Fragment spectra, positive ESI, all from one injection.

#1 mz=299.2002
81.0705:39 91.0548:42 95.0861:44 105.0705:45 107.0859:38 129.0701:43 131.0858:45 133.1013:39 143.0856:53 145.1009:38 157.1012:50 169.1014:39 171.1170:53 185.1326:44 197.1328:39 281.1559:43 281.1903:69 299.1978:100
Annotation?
No confident match or formula. Eluted at 7.7 min.

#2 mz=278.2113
79.0549:18[C6H7+ (loss of C11H21NO2)] 81.0706:33[C6H9+ (loss of C11H19NO2)] 83.0862:12[C6H11+ (loss of C11H17NO2)] 91.0548:21[C7H7+ (loss of C10H21NO2)] 93.0705:33[C7H9+ (loss of C10H19NO2)] 95.0861:34[C7H11+ (loss of C10H17NO2)] 105.0704:22[C8H9+ (loss of C9H19NO2)] 107.0496:11[C7H7O+ (loss of C10H21NO)] 107.0861:19[C8H11+ (loss of C9H17NO2)] 109.1016:19[C8H13+ (loss of C9H15NO2)] 119.0858:26[C9H11+ (loss of C8H17NO2)] 121.1015:25[C9H13+ (loss of C8H15NO2)] 133.1014:15[C10H13+ (loss of C7H15NO2)] 135.1167:9[C10H15+ (loss of C7H13NO2)] 145.1015:10[C11H13+ (loss of C6H15NO2)] 147.1169:28[C11H15+ (loss of C6H13NO2)] 260.2010:25[C17H26NO+ (loss of H2O)] 278.2116:100[C17H28NO2+ (precursor)]
What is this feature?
Composition C17H28NO2+; not identified further. Eluted at 7.9 min.

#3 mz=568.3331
81.0706:6[C6H9+] 87.0447:4[C4H7O2+] 89.0603:26[C4H9O2+] 99.0446:100[C5H7O2+] 99.0809:7[C6H11O+] 104.1076:4 133.0861:14[C6H13O3+] 143.0704:3 177.1125:5[C8H17O4+] 313.1654:2 347.2072:4 357.1909:6
Which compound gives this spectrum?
C26H50NO12+; most likely C26H46O12 as [M+NH4]+. No structure assigned. Eluted at 8.3 min.

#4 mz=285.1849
79.0549:19[C6H7+] 81.0705:33[C6H9+] 91.0548:29[C7H7+ (loss of C12H18O2)] 93.0704:31[C7H9+ (loss of C12H16O2)] 95.0861:23[C7H11+ (loss of C12H14O2)] 105.0704:24[C8H9+ (loss of C11H16O2)] 107.0860:24[C8H11+ (loss of C11H14O2)] 117.0702:23[C9H9+ (loss of C10H16O2)] 119.0857:28[C9H11+ (loss of C10H14O2)] 131.0858:26[C10H11+ (loss of C9H14O2)] 133.1013:25[C10H13+ (loss of C9H12O2)] 143.0855:22[C11H11+ (loss of C8H14O2)] 145.1013:21[C11H13+ (loss of C8H12O2)] 157.1012:26[C12H13+ (loss of C7H12O2)] 171.1168:29[C13H15+ (loss of C6H10O2)] 225.1646:21[C17H21+ (loss of C2H4O2)] 267.1753:22[C19H23O+ (loss of H2O)] 285.1854:100[C19H25O2+ (precursor)]
What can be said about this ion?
Composition C19H25O2+; not identified further. Eluted at 8.3 min.

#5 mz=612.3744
81.0706:4[C6H9+] 86.0971:5[C5H12N+] 87.0446:3 89.0603:19[C4H9O2+] 99.0446:68[C5H7O2+] 99.0810:4 104.1075:100[C5H14NO+] 132.1021:22[C6H14NO2+] 133.0861:15[C6H13O3+] 143.0707:2 177.1124:3 357.1909:4[C18H29O7+] 401.2179:2 594.3655:2 612.3751:65[C32H54NO10+ (precursor)]
What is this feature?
Best ion formula, uncertain: C32H54NO10+. Eluted at 8.4 min.

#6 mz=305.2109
79.0549:57[C6H7+] 81.0705:55[C6H9+] 91.0548:57[C7H7+] 93.0704:74[C7H9+] 95.0861:49[C7H11+] 105.0703:60[C8H9+] 107.0859:49[C8H11+ (loss of C11H18O3)] 119.0858:58[C9H11+ (loss of C10H18O3)] 121.1014:44[C9H13+ (loss of C10H16O3)] 129.0549:28[C6H9O3+ (loss of C13H20)] 133.1014:56[C10H13+ (loss of C9H16O3)] 147.0806:27[C10H11O+ (loss of C9H18O2)] 147.1170:71[C11H15+ (loss of C8H14O3)] 171.1170:30[C13H15+ (loss of C6H14O3)] 189.1640:49[C14H21+ (loss of C5H8O3)] 213.1639:49[C16H21+ (loss of C3H8O3)] 231.1745:32[C16H23O+ (loss of C3H6O2)] 305.2114:100[C19H29O3+ (precursor)]
Identity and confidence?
Composition C19H29O3+; not identified further. Eluted at 8.7 min.

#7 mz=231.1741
91.0548:6[C7H7+ (loss of C9H16O)] 105.0703:9[C8H9+ (loss of C8H14O)] 119.0858:6[C9H11+ (loss of C7H12O)] 129.0701:6[C10H9+ (loss of C6H14O)] 131.0857:7[C10H11+ (loss of C6H12O)] 133.1013:8[C10H13+ (loss of C6H10O)] 143.0856:6[C11H11+ (loss of C5H12O)] 145.1013:7[C11H13+ (loss of C5H10O)] 147.0805:20[C10H11O+ (loss of C6H12)] 147.1169:12[C11H15+ (loss of C5H8O)] 157.1013:9[C12H13+ (loss of C4H10O)] 161.0961:4[C11H13O+ (loss of C5H10)] 171.1169:13[C13H15+ (loss of C3H8O)] 175.1117:4[C12H15O+ (loss of C4H8)] 185.1327:5[C14H17+ (loss of C2H6O)] 187.1482:8[C14H19+ (loss of C2H4O)] 213.1639:27[C16H21+ (loss of H2O)] 231.1744:100[C16H23O+ (precursor)]
Which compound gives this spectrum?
Level 3: related to the [M+H-2H2O]+ ion of 5-hydroxyculmorin, CC1(C)C(O)CCC2(C)C3C(O)CC2(C)C(O)C31, with +C (+12.0000 Da). (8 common, 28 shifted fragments) Ion formula C16H23O+. The formula is firmer than the structure. Possibly an in-source product of scan 6. Eluted at 8.7 min.

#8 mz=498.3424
83.0498:5[C5H7O+] 86.0606:3 101.0602:9[C5H9O2+] 112.1125:100[C7H14N+] 171.1381:4 176.0919:11[C7H14NO4+] 223.1329:19[C13H19O3+] 266.2111:3 284.2218:3 462.3213:16[C27H44NO5+ (loss of 2 H2O)] 480.3323:76[C27H46NO6+ (loss of H2O)] 498.3434:70[C27H48NO7+ (precursor)]
Annotation?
C27H48NO7+; most likely C27H47NO7 as [M+H]+. No structure assigned. Likely class: Steroids and steroid derivatives. Eluted at 8.7 min.

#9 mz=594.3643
86.0971:4[C5H12N+] 104.1075:100[C5H14NO+] 132.1022:23[C6H14NO2+] 576.3530:3 594.3644:74[C32H52NO9+ (precursor)]
Best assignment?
The ion is best explained as C32H52NO9+. Eluted at 8.8 min.

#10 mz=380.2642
76.0763:26 81.0705:38[C6H9+] 91.0548:21[C7H7+] 93.0704:14[C7H9+] 95.0859:11[C7H11+] 103.0757:14[C5H11O2+] 105.0703:12[C8H9+] 109.1016:16[C8H13+] 117.0913:27[C6H13O2+] 131.0704:100[C6H11O3+] 133.1013:22[C10H13+] 137.0599:23[C8H9O2+] 155.0702:13[C8H11O3+] 155.1431:86[C10H19O+] 189.1123:13[C9H17O4+ (loss of C9H21NO3)] 208.1697:40[C13H22NO+ (loss of C5H16O6)] 212.1286:15 230.1387:14
Annotation?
Composition C18H38NO7+; not identified further. Eluted at 9.0 min.

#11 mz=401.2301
81.0706:3[C6H9+] 93.0706:3[C7H9+] 95.0859:3[C7H11+] 105.0702:2[C8H9+] 107.0859:3[C8H11+] 109.1016:2[C8H13+] 119.0860:3[C9H11+] 121.1013:3[C9H13+] 133.1017:3[C10H13+] 135.0806:3[C9H11O+] 145.1012:3[C11H13+] 161.0965:2[C11H13O+] 285.1496:3 329.2318:2 347.2412:4 365.2513:2 383.2191:21[C22H32NaO4+ (loss of H2O)] 401.2304:100[C22H34NaO5+ (precursor)]
What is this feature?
C22H34NaO5+; most likely C22H34O5 as [M+Na]+. No structure assigned. Eluted at 9.0 min.

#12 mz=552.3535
86.0970:4[C5H12N+] 104.1075:100[C5H14NO+] 132.1021:22[C6H14NO2+] 534.3408:9 552.3517:74[C30H50NO8+ (precursor)]
What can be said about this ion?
The ion is best explained as C30H50NO8+. Eluted at 9.0 min.

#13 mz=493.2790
79.0549:70[C6H7+] 81.0342:32[C5H5O+] 81.0706:63[C6H9+] 85.0290:71[C4H5O2+] 91.0395:38[C3H7O3+] 91.0548:100[C7H7+] 93.0704:78[C7H9+] 95.0861:61[C7H11+] 97.0290:69[C5H5O2+] 105.0703:76[C8H9+] 107.0860:50[C8H11+] 117.0702:47[C9H9+] 119.0859:82[C9H11+] 131.0857:55[C10H11+] 133.1012:51[C10H13+] 145.1011:44[C11H13+] 159.1168:38[C12H15+] 493.2798:58[C27H41O8+ (precursor)]
Annotation?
Composition C27H41O8+; not identified further. Eluted at 9.3 min.

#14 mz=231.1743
91.0548:7[C7H7+ (loss of C9H16O)] 95.0861:4[C7H11+ (loss of C9H12O)] 105.0703:12[C8H9+ (loss of C8H14O)] 119.0858:7[C9H11+ (loss of C7H12O)] 129.0700:7 131.0857:8[C10H11+ (loss of C6H12O)] 133.1013:11[C10H13+ (loss of C6H10O)] 143.0856:7[C11H11+ (loss of C5H12O)] 145.1012:8[C11H13+ (loss of C5H10O)] 147.0805:21[C10H11O+ (loss of C6H12)] 147.1169:16[C11H15+ (loss of C5H8O)] 157.1012:10[C12H13+ (loss of C4H10O)] 171.1169:15[C13H15+ (loss of C3H8O)] 185.1326:6[C14H17+ (loss of C2H6O)] 187.1482:9[C14H19+ (loss of C2H4O)] 203.1796:5[C15H23+ (loss of CO)] 213.1638:34[C16H21+ (loss of H2O)] 231.1744:100[C16H23O+ (precursor)]
Which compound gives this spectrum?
Level 3: related to the [M+H-2H2O]+ ion of 5-hydroxyculmorin, CC1(C)C(O)CCC2(C)C3C(O)CC2(C)C(O)C31, with +C (+12.0000 Da). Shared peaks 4, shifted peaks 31. That gives C16H23O+. Treat the relationship as a lead only. Eluted at 9.3 min.

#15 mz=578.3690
86.0970:4 104.1074:100[C5H14NO+] 132.1021:21[C6H14NO2+] 560.3588:16[C32H50NO7+ (loss of H2O)] 578.3691:67[C32H52NO8+ (precursor)]
Which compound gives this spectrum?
Best ion formula, uncertain: C32H52NO8+. Eluted at 9.4 min.

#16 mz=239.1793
81.0705:4[C6H9+ (loss of C12H14)] 105.0704:5[C8H9+ (loss of C10H14)] 109.1016:4[C8H13+ (loss of C10H10)] 117.0702:5[C9H9+ (loss of C9H14)] 119.0858:5[C9H11+ (loss of C9H12)] 129.0702:6[C10H9+ (loss of C8H14)] 131.0858:4[C10H11+ (loss of C8H12)] 141.0700:16[C11H9+ (loss of C7H14)] 143.0856:5[C11H11+ (loss of C7H12)] 155.0857:8[C12H11+ (loss of C6H12)] 157.1013:7[C12H13+ (loss of C6H10)] 169.1013:22[C13H13+ (loss of C5H10)] 171.1169:5[C13H15+ (loss of C5H8)] 183.1017:6 183.1172:23[C14H15+ (loss of C4H8)] 197.1328:18[C15H17+ (loss of C3H6)] 211.1483:6[C16H19+ (loss of C2H4)] 239.1798:100[C18H23+ (precursor)]
What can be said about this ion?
Composition C18H23+; not identified further. Eluted at 9.7 min.

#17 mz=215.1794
79.0549:4[C6H7+ (loss of C10H16)] 81.0705:6[C6H9+ (loss of C10H14)] 91.0548:9[C7H7+ (loss of C9H16)] 93.0704:6[C7H9+ (loss of C9H14)] 95.0861:7[C7H11+ (loss of C9H12)] 105.0703:8[C8H9+ (loss of C8H14)] 107.0860:5[C8H11+ (loss of C8H12)] 117.0702:11[C9H9+ (loss of C7H14)] 119.0858:10[C9H11+ (loss of C7H12)] 121.1014:6[C9H13+ (loss of C7H10)] 131.0857:26[C10H11+ (loss of C6H12)] 133.1013:12[C10H13+ (loss of C6H10)] 145.1013:35[C11H13+ (loss of C5H10)] 147.1169:4[C11H15+ (loss of C5H8)] 159.1170:21[C12H15+ (loss of C4H8)] 173.1326:20[C13H17+ (loss of C3H6)] 187.1484:6[C14H19+ (loss of C2H4)] 215.1795:100[C16H23+ (precursor)]
Best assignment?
Composition C16H23+; not identified further. Eluted at 9.7 min.

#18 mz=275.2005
81.0706:22[C6H9+ (loss of C12H18O2)] 91.0548:20[C7H7+ (loss of C11H20O2)] 93.0704:26[C7H9+ (loss of C11H18O2)] 95.0861:23[C7H11+ (loss of C11H16O2)] 98.0242:50 105.0703:24[C8H9+ (loss of C10H18O2)] 107.0859:19[C8H11+ (loss of C10H16O2)] 119.0858:29[C9H11+ (loss of C9H16O2)] 121.1014:21[C9H13+ (loss of C9H14O2)] 131.0857:30[C10H11+ (loss of C8H16O2)] 133.1013:28[C10H13+ (loss of C8H14O2)] 145.1013:27[C11H13+ (loss of C7H14O2)] 159.1169:22[C12H15+ (loss of C6H12O2)] 173.1327:21[C13H17+ (loss of C5H10O2)] 182.1179:41 215.1795:91[C16H23+ (loss of C2H4O2)] 257.1900:29[C18H25O+ (loss of H2O)] 275.2006:100[C18H27O2+ (precursor)]
Best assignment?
Composition C18H27O2+; not identified further. Eluted at 9.7 min.

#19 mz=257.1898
117.0701:6[C9H9+ (loss of C9H16O)] 119.0858:6[C9H11+ (loss of C9H14O)] 129.0700:8[C10H9+ (loss of C8H16O)] 131.0857:10[C10H11+ (loss of C8H14O)] 143.0856:6[C11H11+ (loss of C7H14O)] 145.1012:9[C11H13+ (loss of C7H12O)] 157.1012:7[C12H13+ (loss of C6H12O)] 159.1168:8[C12H15+ (loss of C6H10O)] 169.1012:10[C13H13+ (loss of C5H12O)] 171.1169:8[C13H15+ (loss of C5H10O)] 173.1325:13[C13H17+ (loss of C5H8O)] 183.1169:11[C14H15+ (loss of C4H10O)] 197.1326:9[C15H17+ (loss of C3H8O)] 213.1638:17[C16H21+ (loss of C2H4O)] 215.1793:8[C16H23+ (loss of C2H2O)] 229.1950:6[C17H25+ (loss of CO)] 239.1795:35[C18H23+ (loss of H2O)] 257.1899:100[C18H25O+ (precursor)]
What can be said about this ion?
Composition C18H25O+; not identified further. Eluted at 9.7 min.

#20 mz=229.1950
81.0705:9[C6H9+ (loss of C11H16)] 91.0548:12[C7H7+ (loss of C10H18)] 93.0704:8[C7H9+ (loss of C10H16)] 95.0861:13[C7H11+ (loss of C10H14)] 105.0703:21[C8H9+ (loss of C9H16)] 107.0860:8[C8H11+ (loss of C9H14)] 117.0702:12[C9H9+ (loss of C8H16)] 119.0858:13[C9H11+ (loss of C8H14)] 121.1015:10[C9H13+ (loss of C8H12)] 131.0857:21[C10H11+ (loss of C7H14)] 133.1013:16[C10H13+ (loss of C7H12)] 145.1013:24[C11H13+ (loss of C6H12)] 147.1169:15[C11H15+ (loss of C6H10)] 159.1169:23[C12H15+ (loss of C5H10)] 173.1327:26[C13H17+ (loss of C4H8)] 175.1482:13[C13H19+ (loss of C4H6)] 187.1483:14[C14H19+ (loss of C3H6)] 229.1951:100[C17H25+ (precursor)]
What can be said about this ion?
Composition C17H25+; not identified further. Eluted at 9.7 min.

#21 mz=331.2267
79.0549:45[C6H7+] 81.0706:44[C6H9+] 91.0548:56[C7H7+] 93.0705:49[C7H9+] 95.0861:39[C7H11+] 105.0703:100[C8H9+] 107.0860:28[C8H11+] 117.0702:29[C9H9+] 119.0858:50[C9H11+] 131.0857:47[C10H11+] 133.1014:43[C10H13+ (loss of C11H18O3)] 145.1014:40[C11H13+ (loss of C10H18O3)] 147.1169:27[C11H15+ (loss of C10H16O3)] 159.1170:29[C12H15+ (loss of C9H16O3)] 173.1327:27[C13H17+ (loss of C8H14O3)] 215.1796:30 239.1795:28[C18H23+ (loss of C3H8O3)] 331.2274:71[C21H31O3+ (precursor)]
What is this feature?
Level 3: related to *OCC1CO1 with * = one 20:4 acyl chain, with -C2H6 (-30.0470 Da). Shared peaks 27, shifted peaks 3. Ion C21H31O3+, neutral C21H30O3. Treat the relationship as a lead only. Eluted at 9.7 min.

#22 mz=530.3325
81.0705:42[C6H9+] 91.0548:40[C7H7+] 93.0704:39[C7H9+] 95.0860:38[C7H11+] 105.0703:54[C8H9+] 119.0858:59[C9H11+] 121.1014:44[C9H13+] 131.0857:32[C10H11+] 133.1013:59[C10H13+] 135.1169:37[C10H15+] 147.1169:56[C11H15+] 159.1169:45[C12H15+] 161.1325:98[C12H17+] 171.1169:45[C13H15+] 173.1326:36[C13H17+] 175.1482:69[C13H19+] 241.1951:100[C18H25+] 259.2057:96[C18H27O+]
Best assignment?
C27H48NO9+; most likely C27H44O9 as [M+NH4]+. No structure assigned. Eluted at 9.8 min.

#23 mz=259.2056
91.0548:11[C7H7+ (loss of C11H20O)] 105.0703:36[C8H9+ (loss of C10H18O)] 117.0702:9[C9H9+ (loss of C9H18O)] 119.0858:16[C9H11+ (loss of C9H16O)] 131.0857:12[C10H11+ (loss of C8H16O)] 133.1013:16[C10H13+ (loss of C8H14O)] 145.1012:12[C11H13+ (loss of C7H14O)] 147.1169:16[C11H15+ (loss of C7H12O)] 157.1012:9[C12H13+ (loss of C6H14O)] 159.1169:18[C12H15+ (loss of C6H12O)] 161.1325:27[C12H17+ (loss of C6H10O)] 171.1169:20[C13H15+ (loss of C5H12O)] 173.1325:15[C13H17+ (loss of C5H10O)] 175.1482:31[C13H19+ (loss of C5H8O)] 185.1326:12[C14H17+ (loss of C4H10O)] 199.1483:10[C15H19+ (loss of C3H8O)] 241.1951:60[C18H25+ (loss of H2O)] 259.2057:100[C18H27O+ (precursor)]
Best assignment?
Composition C18H27O+; not identified further. Likely class: Fatty Acyls. Co-elutes with scan 22, which gives this ion as a fragment: possibly formed in the source. Eluted at 9.8 min.

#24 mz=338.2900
87.0447:10[C4H7O2+] 87.0810:7[C5H11O+] 89.0603:100 103.0758:11[C5H11O2+] 113.1328:11[C8H17+] 117.0913:6[C6H13O2+] 131.1068:7[C7H15O2+] 133.0861:16 145.1224:8[C8H17O2+ (loss of C9H23NO3)] 147.1016:4 157.1588:12[C10H21O+ (loss of C7H19NO4)] 198.1854:4 201.1850:11 215.2007:7 245.2112:11[C14H29O3+ (loss of C3H11NO2)] 259.2271:3 299.0618:18 321.2637:34[C17H37O5+ (loss of NH3)]
Annotation?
C17H40NO5+; most likely C17H36O5 as [M+NH4]+. No structure assigned. Likely class: Organooxygen compounds. Eluted at 9.9 min.

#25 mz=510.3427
86.0971:4[C5H12N+] 104.1075:100[C5H14NO+] 132.1021:20[C6H14NO2+] 510.3431:74[C28H48NO7+ (precursor)]
Annotation?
Composition C28H48NO7+; not identified further. Likely class: Fatty Acyls. Eluted at 9.9 min.

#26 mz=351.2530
81.0705:33[C6H9+] 91.0548:32[C7H7+] 93.0704:34[C7H9+] 95.0860:32[C7H11+] 105.0703:40[C8H9+] 107.0859:25[C8H11+] 119.0858:48[C9H11+] 121.1014:37[C9H13+] 133.1013:42[C10H13+] 135.1169:27[C10H15+] 147.1169:49[C11H15+] 159.1169:30[C12H15+ (loss of C9H20O4)] 161.1325:89[C12H17+ (loss of C9H18O4)] 171.1169:26[C13H15+ (loss of C8H20O4)] 175.1482:52[C13H19+ (loss of C8H16O4)] 241.1951:66[C18H25+ (loss of C3H10O4)] 259.2057:100[C18H27O+ (loss of C3H8O3)] 351.2531:63[C21H35O4+ (precursor)]
What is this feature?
Composition C21H35O4+; not identified further. Eluted at 9.9 min.

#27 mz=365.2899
81.0706:6[C6H9+] 83.0863:4[C6H11+] 85.1018:16[C6H13+] 87.0447:5[C4H7O2+] 89.0603:100[C4H9O2+] 93.0705:5[C7H9+] 95.0861:8[C7H11+] 105.0704:4[C8H9+] 107.0861:7[C8H11+] 109.1015:5[C8H13+] 119.0860:4 121.1015:5[C9H13+] 133.0861:34[C6H13O3+] 133.1008:5[C10H13+] 147.1173:4 177.1124:5[C8H17O4+ (loss of C11H24O2)] 239.1490:6[C10H23O6+ (loss of C9H18)] 329.1731:21
What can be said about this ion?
C19H41O6+; most likely C19H40O6 as [M+H]+. No structure assigned. Likely class: Organooxygen compounds. Eluted at 10.0 min.
Structure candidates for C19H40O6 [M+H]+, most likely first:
3,6,9,12,15-Pentaoxatetracosan-1-ol, CCCCCCCCCOCCOCCOCCOCCOCCO (0.44)
CCCCCC(C)CCOCCOCCOCCOCCOCCO (0.06)
CCCCCCC(C)COCCOCCOCCOCCOCCO (0.04)
CC(C)CCCCCCOCCOCCOCCOCCOCCO (0.04)
CCC(C)CCCCCOCCOCCOCCOCCOCCO (0.03)
not listed (0.39)

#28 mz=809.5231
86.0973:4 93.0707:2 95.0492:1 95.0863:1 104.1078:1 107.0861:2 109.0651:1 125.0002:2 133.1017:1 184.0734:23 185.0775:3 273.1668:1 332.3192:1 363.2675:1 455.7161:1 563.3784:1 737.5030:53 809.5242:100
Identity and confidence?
Unassigned. Eluted at 10.0 min.

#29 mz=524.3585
79.0549:4[C6H7+] 81.0705:4[C6H9+] 91.0547:7[C7H7+] 93.0704:5[C7H9+] 95.0860:4[C7H11+] 104.1075:3[C5H14NO+] 105.0703:5[C8H9+] 107.0859:4[C8H11+] 117.0703:3[C9H9+] 119.0858:5[C9H11+] 121.1014:2[C9H13+] 124.1123:46[C8H14N+] 133.1013:3[C10H13+] 143.0856:2[C11H11+] 145.1012:2[C11H13+] 426.3366:17[C28H44NO2+ (loss of CH6O5)] 444.3474:9[C28H46NO3+ (loss of CH4O4)] 524.3586:100[C29H50NO7+ (precursor)]
Identity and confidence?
Best ion formula, uncertain: C29H50NO7+. This ion alone may not settle the call. Eluted at 10.1 min.

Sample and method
Source given for the study: environmental samples
Acquired on: Q Exactive
Preparation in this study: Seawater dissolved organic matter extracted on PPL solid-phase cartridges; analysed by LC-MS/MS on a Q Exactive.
Extract: PPL solid phase extraction
Setting: coastal survey (SMART)
Material: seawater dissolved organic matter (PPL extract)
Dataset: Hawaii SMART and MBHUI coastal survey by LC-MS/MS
Keywords: DOM, Hawaii, Non-targeted LC-MS/MS
Repository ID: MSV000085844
